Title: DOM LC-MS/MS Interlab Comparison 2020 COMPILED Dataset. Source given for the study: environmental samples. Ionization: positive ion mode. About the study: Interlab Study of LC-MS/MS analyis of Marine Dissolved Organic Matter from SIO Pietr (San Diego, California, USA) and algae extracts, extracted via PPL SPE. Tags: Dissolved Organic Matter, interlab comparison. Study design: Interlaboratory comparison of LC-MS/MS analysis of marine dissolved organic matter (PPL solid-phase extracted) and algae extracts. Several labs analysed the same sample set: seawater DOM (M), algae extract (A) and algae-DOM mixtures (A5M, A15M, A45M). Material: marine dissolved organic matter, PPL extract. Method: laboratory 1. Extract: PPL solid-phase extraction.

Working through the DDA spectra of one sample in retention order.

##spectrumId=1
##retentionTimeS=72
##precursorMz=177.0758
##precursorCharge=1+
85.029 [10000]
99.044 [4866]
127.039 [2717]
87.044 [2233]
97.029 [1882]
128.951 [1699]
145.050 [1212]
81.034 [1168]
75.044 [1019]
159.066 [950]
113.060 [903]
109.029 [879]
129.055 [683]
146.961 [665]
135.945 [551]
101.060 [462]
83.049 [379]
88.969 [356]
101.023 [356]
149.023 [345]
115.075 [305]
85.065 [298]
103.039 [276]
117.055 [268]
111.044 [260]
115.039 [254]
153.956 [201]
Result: Ion formula C7H13O5+; adduct and structure open. May be an in-source fragment. (p = 1.00).
Fragment ions: 159.066 C7H11O4+ (loss of H2O) | 145.050 C6H9O4+ (loss of CH4O) | 129.055 C6H9O3+ (loss of CH4O2) | 127.039 C6H7O3+ (loss of CH6O2) | 113.060 C6H9O2+ (loss of CH2O2 + H2O) | 109.029 C6H5O2+ (loss of CH8O3) | 101.060 C5H9O2+ (loss of C2H4O3) | 99.044 C5H7O2+ (loss of C2H6O3) | 97.029 C5H5O2+ (loss of C2H8O3) | 87.044 C4H7O2+ (loss of C3H6O3) | 85.029 C4H5O2+ (loss of C3H8O3) | 81.034 C5H5O+ (loss of C2H8O4) | 75.044 C3H7O2+

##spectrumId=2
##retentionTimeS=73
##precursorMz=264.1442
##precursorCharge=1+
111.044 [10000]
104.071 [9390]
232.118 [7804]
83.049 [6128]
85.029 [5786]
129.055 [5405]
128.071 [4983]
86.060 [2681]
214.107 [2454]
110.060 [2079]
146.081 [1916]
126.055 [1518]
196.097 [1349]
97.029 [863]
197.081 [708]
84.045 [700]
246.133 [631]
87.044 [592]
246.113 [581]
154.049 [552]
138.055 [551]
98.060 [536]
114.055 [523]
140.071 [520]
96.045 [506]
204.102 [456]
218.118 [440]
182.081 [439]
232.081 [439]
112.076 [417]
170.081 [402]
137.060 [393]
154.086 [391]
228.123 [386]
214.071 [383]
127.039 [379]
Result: C11H22NO6+; most likely C11H21NO6 as [M+H]+. No structure assigned. (p = 0.97).
Fragment ions: 246.133 C11H20NO5+ (loss of H2O) | 232.118 C10H18NO5+ (loss of CH4O) | 214.107 C10H16NO4+ (loss of CH6O2) | 197.081 C10H13O4+ (loss of CH9NO2) | 196.097 C10H14NO3+ (loss of CH8O3) | 182.081 C9H12NO3+ (loss of C2H10O3) | 170.081 C8H12NO3+ (loss of C3H10O3) | 146.081 C6H12NO3+ | 140.071 C7H10NO2+ | 138.055 C7H8NO2+ | 129.055 C6H9O3+ | 128.071 C6H10NO2+ | 126.055 C6H8NO2+ | 114.055 C5H8NO2+ | 112.076 C6H10NO+ | 111.044 C6H7O2+ | 110.060 C6H8NO+ | 104.071 C4H10NO2+ | 98.060 C5H8NO+ | 97.029 C5H5O2+ | 96.045 C5H6NO+ | 87.044 C4H7O2+ | 86.060 C4H8NO+ | 85.029 C4H5O2+ | 84.045 C4H6NO+ | 83.049 C5H7O+

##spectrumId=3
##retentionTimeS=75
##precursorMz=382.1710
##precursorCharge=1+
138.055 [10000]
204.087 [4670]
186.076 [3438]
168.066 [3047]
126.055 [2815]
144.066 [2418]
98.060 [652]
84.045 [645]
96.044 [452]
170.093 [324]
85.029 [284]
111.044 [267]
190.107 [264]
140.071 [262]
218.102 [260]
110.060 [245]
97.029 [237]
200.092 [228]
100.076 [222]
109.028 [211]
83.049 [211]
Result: C15H28NO10+; most likely C15H27NO10 as [M+H]+. No structure assigned. (p = 0.99).
Fragment ions: 204.087 C8H14NO5+ | 186.076 C8H12NO4+ | 168.066 C8H10NO3+ | 144.066 C6H10NO3+ | 138.055 C7H8NO2+ | 126.055 C6H8NO2+ | 98.060 C5H8NO+ | 96.044 C5H6NO+ | 84.045 C4H6NO+

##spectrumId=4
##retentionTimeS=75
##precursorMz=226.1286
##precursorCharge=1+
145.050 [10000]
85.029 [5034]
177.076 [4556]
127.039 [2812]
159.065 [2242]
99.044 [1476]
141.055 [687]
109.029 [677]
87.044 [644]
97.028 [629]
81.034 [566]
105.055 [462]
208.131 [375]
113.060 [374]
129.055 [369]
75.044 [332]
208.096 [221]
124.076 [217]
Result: C8H20NO6+; most likely C8H16O6 as [M+NH4]+. No structure assigned. (p = 0.99).
Fragment ions: 177.076 C7H13O5+ (loss of CH7NO) | 159.065 C7H11O4+ (loss of CH9NO2) | 145.050 C6H9O4+ (loss of C2H11NO2) | 141.055 C7H9O3+ (loss of CH11NO3) | 127.039 C6H7O3+ (loss of C2H13NO3) | 109.029 C6H5O2+ | 105.055 C4H9O3+ | 99.044 C5H7O2+ | 97.028 C5H5O2+ | 87.044 C4H7O2+ | 85.029 C4H5O2+ | 81.034 C5H5O+

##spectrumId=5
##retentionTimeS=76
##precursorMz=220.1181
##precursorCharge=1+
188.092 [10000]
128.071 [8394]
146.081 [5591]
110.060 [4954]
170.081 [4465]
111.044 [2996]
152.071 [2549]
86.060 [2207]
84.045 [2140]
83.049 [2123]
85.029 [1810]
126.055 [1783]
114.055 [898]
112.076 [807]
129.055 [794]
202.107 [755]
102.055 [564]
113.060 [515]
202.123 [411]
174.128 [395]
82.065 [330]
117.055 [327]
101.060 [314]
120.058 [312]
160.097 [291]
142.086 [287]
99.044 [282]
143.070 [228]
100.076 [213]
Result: C9H18NO5+; most likely C9H17NO5 as [M+H]+. No structure assigned. (p = 0.98).
Fragment ions: 202.107 C9H16NO4+ (loss of H2O) | 188.092 C8H14NO4+ (loss of CH4O) | 170.081 C8H12NO3+ (loss of CH6O2) | 152.071 C8H10NO2+ (loss of CH8O3) | 146.081 C6H12NO3+ (loss of C3H6O2) | 129.055 C6H9O3+ (loss of C3H9NO2) | 128.071 C6H10NO2+ (loss of C3H8O3) | 126.055 C6H8NO2+ (loss of C3H10O3) | 114.055 C5H8NO2+ | 113.060 C6H9O2+ | 112.076 C6H10NO+ | 111.044 C6H7O2+ | 110.060 C6H8NO+ | 102.055 C4H8NO2+ | 86.060 C4H8NO+ | 85.029 C4H5O2+ | 84.045 C4H6NO+ | 83.049 C5H7O+

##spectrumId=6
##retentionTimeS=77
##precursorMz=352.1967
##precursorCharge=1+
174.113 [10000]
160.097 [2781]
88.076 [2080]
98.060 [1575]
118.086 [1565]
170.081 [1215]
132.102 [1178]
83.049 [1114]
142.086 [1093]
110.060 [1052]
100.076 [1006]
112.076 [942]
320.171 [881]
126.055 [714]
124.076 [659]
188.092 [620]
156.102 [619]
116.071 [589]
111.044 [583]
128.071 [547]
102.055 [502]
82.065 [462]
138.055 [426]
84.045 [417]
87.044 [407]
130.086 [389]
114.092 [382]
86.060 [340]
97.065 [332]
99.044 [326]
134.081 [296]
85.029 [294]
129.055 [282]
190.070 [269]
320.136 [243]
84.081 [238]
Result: Ion formula C15H30NO8+; adduct and structure open. (p = 1.00).
Fragment ions: 320.171 C14H26NO7+ (loss of CH4O) | 188.092 C8H14NO4+ | 174.113 C8H16NO3+ | 170.081 C8H12NO3+ | 160.097 C7H14NO3+ | 156.102 C8H14NO2+ | 142.086 C7H12NO2+ | 138.055 C7H8NO2+ | 132.102 C6H14NO2+ | 128.071 C6H10NO2+ | 126.055 C6H8NO2+ | 124.076 C7H10NO+ | 118.086 C5H12NO2+ | 116.071 C5H10NO2+ | 112.076 C6H10NO+ | 111.044 C6H7O2+ | 110.060 C6H8NO+ | 102.055 C4H8NO2+ | 100.076 C5H10NO+ | 98.060 C5H8NO+ | 88.076 C4H10NO+ | 87.044 C4H7O2+ | 84.045 C4H6NO+ | 83.049 C5H7O+ | 82.065 C5H8N+

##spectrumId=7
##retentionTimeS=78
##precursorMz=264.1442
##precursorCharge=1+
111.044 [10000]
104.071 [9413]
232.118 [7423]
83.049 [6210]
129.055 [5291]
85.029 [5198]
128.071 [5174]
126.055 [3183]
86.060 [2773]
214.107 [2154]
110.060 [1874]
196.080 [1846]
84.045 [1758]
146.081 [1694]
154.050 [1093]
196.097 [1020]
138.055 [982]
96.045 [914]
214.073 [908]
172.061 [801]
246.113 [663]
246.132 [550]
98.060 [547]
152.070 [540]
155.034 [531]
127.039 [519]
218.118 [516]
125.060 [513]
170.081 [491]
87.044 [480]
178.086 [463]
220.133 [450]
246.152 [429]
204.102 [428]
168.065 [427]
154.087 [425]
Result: C11H22NO6+; most likely C11H21NO6 as [M+H]+. No structure assigned. (p = 0.97).
Fragment ions: 232.118 C10H18NO5+ (loss of CH4O) | 214.107 C10H16NO4+ (loss of CH6O2) | 196.097 C10H14NO3+ (loss of CH8O3) | 178.086 C10H12NO2+ (loss of CH10O4) | 170.081 C8H12NO3+ (loss of C3H10O3) | 168.065 C8H10NO3+ (loss of C3H12O3) | 154.087 C8H12NO2+ | 152.070 C8H10NO2+ | 146.081 C6H12NO3+ | 138.055 C7H8NO2+ | 129.055 C6H9O3+ | 128.071 C6H10NO2+ | 127.039 C6H7O3+ | 126.055 C6H8NO2+ | 125.060 C7H9O2+ | 111.044 C6H7O2+ | 110.060 C6H8NO+ | 104.071 C4H10NO2+ | 98.060 C5H8NO+ | 96.045 C5H6NO+ | 87.044 C4H7O2+ | 86.060 C4H8NO+ | 85.029 C4H5O2+ | 84.045 C4H6NO+ | 83.049 C5H7O+

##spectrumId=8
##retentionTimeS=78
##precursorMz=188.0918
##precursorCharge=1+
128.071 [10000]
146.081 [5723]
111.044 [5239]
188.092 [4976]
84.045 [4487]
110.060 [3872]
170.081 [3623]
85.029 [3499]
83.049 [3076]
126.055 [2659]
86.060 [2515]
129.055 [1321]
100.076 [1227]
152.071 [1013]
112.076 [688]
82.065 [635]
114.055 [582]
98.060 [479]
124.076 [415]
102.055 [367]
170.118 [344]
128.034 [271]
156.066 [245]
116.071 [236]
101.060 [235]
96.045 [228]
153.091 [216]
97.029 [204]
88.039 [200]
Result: Ion formula C8H14NO4+; adduct and structure open. Class: Organooxygen compounds. May be an in-source fragment. (p = 1.00).
Fragment ions: 188.092 C8H14NO4+ (precursor) | 170.081 C8H12NO3+ (loss of H2O) | 152.071 C8H10NO2+ (loss of 2 H2O) | 146.081 C6H12NO3+ (loss of C2H2O) | 129.055 C6H9O3+ (loss of C2H5NO) | 128.071 C6H10NO2+ (loss of C2H4O2) | 126.055 C6H8NO2+ (loss of C2H6O2) | 124.076 C7H10NO+ (loss of CH2O2 + H2O) | 114.055 C5H8NO2+ (loss of C3H6O2) | 112.076 C6H10NO+ (loss of C2H4O3) | 111.044 C6H7O2+ (loss of C2H7NO2) | 110.060 C6H8NO+ (loss of C2H6O3) | 100.076 C5H10NO+ (loss of C3H4O3) | 98.060 C5H8NO+ (loss of C3H6O3) | 86.060 C4H8NO+ | 85.029 C4H5O2+ | 84.045 C4H6NO+ | 83.049 C5H7O+ | 82.065 C5H8N+

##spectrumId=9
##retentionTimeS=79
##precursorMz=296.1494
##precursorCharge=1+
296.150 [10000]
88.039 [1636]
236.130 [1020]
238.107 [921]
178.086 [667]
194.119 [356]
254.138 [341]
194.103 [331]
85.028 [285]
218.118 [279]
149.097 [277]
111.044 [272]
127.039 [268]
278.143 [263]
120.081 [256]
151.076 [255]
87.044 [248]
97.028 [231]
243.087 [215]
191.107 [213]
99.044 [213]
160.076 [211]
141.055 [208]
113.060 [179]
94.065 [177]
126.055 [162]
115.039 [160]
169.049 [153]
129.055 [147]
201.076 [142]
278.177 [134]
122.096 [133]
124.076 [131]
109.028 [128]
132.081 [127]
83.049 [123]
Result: Ion formula C15H22NO5+; adduct and structure open. (p = 0.99).
Fragment ions: 296.150 C15H22NO5+ (precursor) | 254.138 C13H20NO4+ (loss of C2H2O) | 238.107 C12H16NO4+ (loss of C3H6O) | 218.118 C13H16NO2+ (loss of C2H6O3) | 201.076 C9H13O5+ (loss of C6H9N) | 194.103 C7H16NO5+ | 191.107 C12H15O2+ | 178.086 C10H12NO2+ | 169.049 C8H9O4+ | 160.076 C10H10NO+ | 151.076 C9H11O2+ | 149.097 C10H13O+ | 141.055 C7H9O3+ | 132.081 C9H10N+ | 129.055 C6H9O3+ | 127.039 C6H7O3+ | 126.055 C6H8NO2+ | 124.076 C7H10NO+ | 122.096 C8H12N+ | 120.081 C8H10N+ | 115.039 C5H7O3+ | 113.060 C6H9O2+ | 111.044 C6H7O2+ | 109.028 C6H5O2+ | 99.044 C5H7O2+ | 97.028 C5H5O2+ | 94.065 C6H8N+ | 88.039 C3H6NO2+ | 87.044 C4H7O2+ | 85.028 C4H5O2+ | 83.049 C5H7O+

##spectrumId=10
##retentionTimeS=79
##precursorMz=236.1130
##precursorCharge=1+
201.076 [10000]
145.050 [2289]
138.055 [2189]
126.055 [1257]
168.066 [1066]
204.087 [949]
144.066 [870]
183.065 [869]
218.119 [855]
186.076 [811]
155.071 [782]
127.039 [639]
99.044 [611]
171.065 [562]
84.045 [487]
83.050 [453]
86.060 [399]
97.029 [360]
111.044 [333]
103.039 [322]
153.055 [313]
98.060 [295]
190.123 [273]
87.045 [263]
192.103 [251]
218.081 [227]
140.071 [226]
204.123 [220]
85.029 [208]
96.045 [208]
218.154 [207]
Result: Ion formula C9H18NO6+; adduct and structure open. (p = 0.99).
Fragment ions: 204.087 C8H14NO5+ (loss of CH4O) | 201.076 C9H13O5+ (loss of H2O + NH3) | 186.076 C8H12NO4+ (loss of CH6O2) | 183.065 C9H11O4+ (loss of 2 H2O + NH3) | 171.065 C8H11O4+ (loss of CH7NO2) | 168.066 C8H10NO3+ (loss of CH8O3) | 155.071 C8H11O3+ (loss of CH7NO3) | 145.050 C6H9O4+ (loss of C3H9NO2) | 127.039 C6H7O3+ | 99.044 C5H7O2+ | 83.050 C5H7O+

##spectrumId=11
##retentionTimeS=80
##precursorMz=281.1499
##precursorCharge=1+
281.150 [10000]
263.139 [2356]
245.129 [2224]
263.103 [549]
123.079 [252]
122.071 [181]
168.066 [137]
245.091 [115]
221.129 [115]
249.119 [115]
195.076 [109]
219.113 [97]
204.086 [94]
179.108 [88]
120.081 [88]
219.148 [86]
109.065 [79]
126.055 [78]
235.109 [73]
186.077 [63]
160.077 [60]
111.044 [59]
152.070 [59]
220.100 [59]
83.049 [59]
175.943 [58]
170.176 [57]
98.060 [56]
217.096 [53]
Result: Ion formula C14H21N2O4+; adduct and structure open. (p = 1.00).
Fragment ions: 281.150 C14H21N2O4+ (precursor) | 263.139 C14H19N2O3+ (loss of H2O) | 245.129 C14H17N2O2+ (loss of 2 H2O) | 221.129 C12H17N2O2+ (loss of C2H4O2) | 219.113 C12H15N2O2+ (loss of C2H6O2) | 195.076 C9H11N2O3+ (loss of C5H10O) | 168.066 C8H10NO3+

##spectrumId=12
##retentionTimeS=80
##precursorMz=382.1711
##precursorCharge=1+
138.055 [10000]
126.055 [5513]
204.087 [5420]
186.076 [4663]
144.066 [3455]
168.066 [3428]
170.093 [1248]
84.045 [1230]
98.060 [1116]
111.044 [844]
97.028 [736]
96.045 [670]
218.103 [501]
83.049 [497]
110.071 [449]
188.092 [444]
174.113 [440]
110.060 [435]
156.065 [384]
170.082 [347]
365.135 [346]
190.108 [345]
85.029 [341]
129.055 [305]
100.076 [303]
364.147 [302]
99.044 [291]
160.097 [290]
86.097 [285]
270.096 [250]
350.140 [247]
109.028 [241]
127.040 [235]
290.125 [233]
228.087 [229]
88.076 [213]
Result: C15H28NO10+; most likely C15H27NO10 as [M+H]+. No structure assigned. (p = 0.98).
Fragment ions: 218.103 C9H16NO5+ | 204.087 C8H14NO5+ | 188.092 C8H14NO4+ | 186.076 C8H12NO4+ | 174.113 C8H16NO3+ | 168.066 C8H10NO3+ | 144.066 C6H10NO3+ | 138.055 C7H8NO2+ | 126.055 C6H8NO2+ | 111.044 C6H7O2+ | 110.060 C6H8NO+ | 98.060 C5H8NO+ | 97.028 C5H5O2+ | 96.045 C5H6NO+ | 84.045 C4H6NO+ | 83.049 C5H7O+

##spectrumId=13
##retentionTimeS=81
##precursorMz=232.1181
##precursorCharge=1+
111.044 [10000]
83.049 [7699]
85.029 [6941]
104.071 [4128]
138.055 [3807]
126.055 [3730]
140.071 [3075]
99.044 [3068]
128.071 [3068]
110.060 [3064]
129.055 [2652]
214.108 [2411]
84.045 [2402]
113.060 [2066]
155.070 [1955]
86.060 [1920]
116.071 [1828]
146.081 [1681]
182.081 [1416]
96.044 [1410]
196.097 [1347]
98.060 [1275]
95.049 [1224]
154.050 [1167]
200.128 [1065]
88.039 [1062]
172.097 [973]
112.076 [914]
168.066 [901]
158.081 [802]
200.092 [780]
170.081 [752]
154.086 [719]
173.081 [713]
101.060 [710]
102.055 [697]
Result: Ion formula C10H18NO5+; adduct and structure open. (p = 1.00).
Fragment ions: 214.108 C10H16NO4+ (loss of H2O) | 200.092 C9H14NO4+ (loss of CH4O) | 196.097 C10H14NO3+ (loss of 2 H2O) | 182.081 C9H12NO3+ (loss of CH6O2) | 173.081 C8H13O4+ (loss of C2H5NO) | 172.097 C8H14NO3+ (loss of C2H4O2) | 170.081 C8H12NO3+ (loss of C2H6O2) | 168.066 C8H10NO3+ (loss of C2H8O2) | 158.081 C7H12NO3+ (loss of C3H6O2) | 155.070 C8H11O3+ (loss of C2H7NO2) | 154.086 C8H12NO2+ (loss of C2H6O3) | 154.050 C7H8NO3+ (loss of C3H10O2) | 146.081 C6H12NO3+ (loss of C4H6O2) | 140.071 C7H10NO2+ (loss of C3H8O3) | 138.055 C7H8NO2+ (loss of C3H10O3) | 129.055 C6H9O3+ | 128.071 C6H10NO2+ | 126.055 C6H8NO2+ | 116.071 C5H10NO2+ | 113.060 C6H9O2+ | 112.076 C6H10NO+ | 111.044 C6H7O2+ | 110.060 C6H8NO+ | 104.071 C4H10NO2+ | 102.055 C4H8NO2+ | 101.060 C5H9O2+ | 99.044 C5H7O2+ | 98.060 C5H8NO+ | 96.044 C5H6NO+ | 95.049 C6H7O+ | 88.039 C3H6NO2+ | 86.060 C4H8NO+ | 85.029 C4H5O2+ | 84.045 C4H6NO+ | 83.049 C5H7O+

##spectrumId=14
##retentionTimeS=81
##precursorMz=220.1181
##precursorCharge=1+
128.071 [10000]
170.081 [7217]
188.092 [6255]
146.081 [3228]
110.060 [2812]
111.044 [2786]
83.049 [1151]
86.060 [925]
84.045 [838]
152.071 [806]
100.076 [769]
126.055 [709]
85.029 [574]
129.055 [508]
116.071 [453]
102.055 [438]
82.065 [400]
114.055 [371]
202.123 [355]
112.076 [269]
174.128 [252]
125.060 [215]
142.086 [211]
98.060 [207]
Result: C9H18NO5+; most likely C9H17NO5 as [M+H]+. No structure assigned. (p = 0.97).
Fragment ions: 188.092 C8H14NO4+ (loss of CH4O) | 170.081 C8H12NO3+ (loss of CH6O2) | 152.071 C8H10NO2+ (loss of CH8O3) | 146.081 C6H12NO3+ (loss of C3H6O2) | 129.055 C6H9O3+ (loss of C3H9NO2) | 128.071 C6H10NO2+ (loss of C3H8O3) | 126.055 C6H8NO2+ (loss of C3H10O3) | 116.071 C5H10NO2+ | 111.044 C6H7O2+ | 110.060 C6H8NO+ | 102.055 C4H8NO2+ | 100.076 C5H10NO+ | 86.060 C4H8NO+ | 85.029 C4H5O2+ | 84.045 C4H6NO+ | 83.049 C5H7O+ | 82.065 C5H8N+

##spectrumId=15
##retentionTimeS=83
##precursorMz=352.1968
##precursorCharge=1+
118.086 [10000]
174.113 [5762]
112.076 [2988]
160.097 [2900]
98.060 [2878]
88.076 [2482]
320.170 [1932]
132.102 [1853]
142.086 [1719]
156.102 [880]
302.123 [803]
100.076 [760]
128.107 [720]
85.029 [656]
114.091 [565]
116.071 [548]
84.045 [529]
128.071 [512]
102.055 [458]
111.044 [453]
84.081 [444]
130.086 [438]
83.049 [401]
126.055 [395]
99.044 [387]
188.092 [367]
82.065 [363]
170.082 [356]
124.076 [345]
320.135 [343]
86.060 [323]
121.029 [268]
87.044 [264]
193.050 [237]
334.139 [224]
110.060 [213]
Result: C15H30NO8+; most likely C15H29NO8 as [M+H]+. No structure assigned. (p = 0.97).
Fragment ions: 320.170 C14H26NO7+ (loss of CH4O) | 174.113 C8H16NO3+ | 160.097 C7H14NO3+ | 156.102 C8H14NO2+ | 142.086 C7H12NO2+ | 132.102 C6H14NO2+ | 130.086 C6H12NO2+ | 128.107 C7H14NO+ | 128.071 C6H10NO2+ | 118.086 C5H12NO2+ | 116.071 C5H10NO2+ | 114.091 C6H12NO+ | 112.076 C6H10NO+ | 111.044 C6H7O2+ | 102.055 C4H8NO2+ | 100.076 C5H10NO+ | 98.060 C5H8NO+ | 88.076 C4H10NO+ | 85.029 C4H5O2+ | 84.081 C5H10N+ | 84.045 C4H6NO+ | 83.049 C5H7O+

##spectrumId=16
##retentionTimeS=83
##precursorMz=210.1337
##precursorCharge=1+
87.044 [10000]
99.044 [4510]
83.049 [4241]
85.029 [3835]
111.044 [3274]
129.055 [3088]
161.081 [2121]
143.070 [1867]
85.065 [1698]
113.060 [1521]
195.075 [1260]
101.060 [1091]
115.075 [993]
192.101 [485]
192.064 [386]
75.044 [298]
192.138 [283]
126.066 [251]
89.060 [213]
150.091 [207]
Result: C8H20NO5+; most likely C8H16O5 as [M+NH4]+. No structure assigned. (p = 0.97).
Fragment ions: 161.081 C7H13O4+ (loss of CH7NO) | 143.070 C7H11O3+ (loss of CH9NO2) | 129.055 C6H9O3+ (loss of C2H11NO2) | 115.075 C6H11O2+ (loss of C2H9NO3) | 113.060 C6H9O2+ (loss of C2H11NO3) | 111.044 C6H7O2+ (loss of C2H13NO3) | 101.060 C5H9O2+ | 99.044 C5H7O2+ | 87.044 C4H7O2+ | 85.065 C5H9O+ | 85.029 C4H5O2+ | 83.049 C5H7O+

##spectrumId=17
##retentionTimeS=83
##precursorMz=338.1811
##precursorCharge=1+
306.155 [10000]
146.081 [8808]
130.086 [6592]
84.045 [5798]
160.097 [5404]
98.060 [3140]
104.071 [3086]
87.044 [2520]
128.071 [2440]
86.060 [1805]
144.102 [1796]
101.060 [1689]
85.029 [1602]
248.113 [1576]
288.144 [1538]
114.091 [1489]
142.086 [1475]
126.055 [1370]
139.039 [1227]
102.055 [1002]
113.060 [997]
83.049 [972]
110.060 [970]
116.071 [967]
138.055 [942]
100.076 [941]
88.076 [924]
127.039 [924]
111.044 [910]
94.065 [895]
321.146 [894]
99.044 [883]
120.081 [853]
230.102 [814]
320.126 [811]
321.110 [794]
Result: Ion formula C14H28NO8+; adduct and structure open. Class: Organooxygen compounds. (p = 1.00).
Fragment ions: 306.155 C13H24NO7+ (loss of CH4O) | 288.144 C13H22NO6+ (loss of CH6O2) | 248.113 C10H18NO6+ (loss of C4H10O2) | 160.097 C7H14NO3+ | 146.081 C6H12NO3+ | 144.102 C7H14NO2+ | 142.086 C7H12NO2+ | 139.039 C7H7O3+ | 138.055 C7H8NO2+ | 130.086 C6H12NO2+ | 128.071 C6H10NO2+ | 127.039 C6H7O3+ | 126.055 C6H8NO2+ | 120.081 C8H10N+ | 116.071 C5H10NO2+ | 114.091 C6H12NO+ | 113.060 C6H9O2+ | 111.044 C6H7O2+ | 110.060 C6H8NO+ | 104.071 C4H10NO2+ | 102.055 C4H8NO2+ | 101.060 C5H9O2+ | 100.076 C5H10NO+ | 99.044 C5H7O2+ | 98.060 C5H8NO+ | 94.065 C6H8N+ | 88.076 C4H10NO+ | 87.044 C4H7O2+ | 86.060 C4H8NO+ | 85.029 C4H5O2+ | 84.045 C4H6NO+ | 83.049 C5H7O+

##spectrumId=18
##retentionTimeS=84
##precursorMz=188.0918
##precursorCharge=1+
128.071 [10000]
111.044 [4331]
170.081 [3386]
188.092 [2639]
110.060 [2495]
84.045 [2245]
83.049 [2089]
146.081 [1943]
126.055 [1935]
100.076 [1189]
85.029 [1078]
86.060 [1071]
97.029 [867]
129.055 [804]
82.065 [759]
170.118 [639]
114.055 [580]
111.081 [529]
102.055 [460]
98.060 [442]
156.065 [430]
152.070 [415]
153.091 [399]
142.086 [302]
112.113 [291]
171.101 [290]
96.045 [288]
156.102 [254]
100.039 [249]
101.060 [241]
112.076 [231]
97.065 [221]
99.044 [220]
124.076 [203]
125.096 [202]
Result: Ion formula C8H14NO4+; adduct and structure open. May be an in-source fragment. (p = 1.00).
Fragment ions: 188.092 C8H14NO4+ (precursor) | 170.081 C8H12NO3+ (loss of H2O) | 156.065 C7H10NO3+ (loss of CH4O) | 152.070 C8H10NO2+ (loss of 2 H2O) | 146.081 C6H12NO3+ (loss of C2H2O) | 129.055 C6H9O3+ (loss of C2H5NO) | 128.071 C6H10NO2+ (loss of C2H4O2) | 126.055 C6H8NO2+ (loss of C2H6O2) | 114.055 C5H8NO2+ (loss of C3H6O2) | 111.081 C7H11O+ (loss of CH3NO3) | 111.044 C6H7O2+ (loss of C2H7NO2) | 110.060 C6H8NO+ (loss of C2H6O3) | 102.055 C4H8NO2+ (loss of C4H6O2) | 100.076 C5H10NO+ (loss of C3H4O3) | 98.060 C5H8NO+ (loss of C3H6O3) | 97.029 C5H5O2+ (loss of C3H9NO2) | 86.060 C4H8NO+ | 85.029 C4H5O2+ | 84.045 C4H6NO+ | 83.049 C5H7O+ | 82.065 C5H8N+
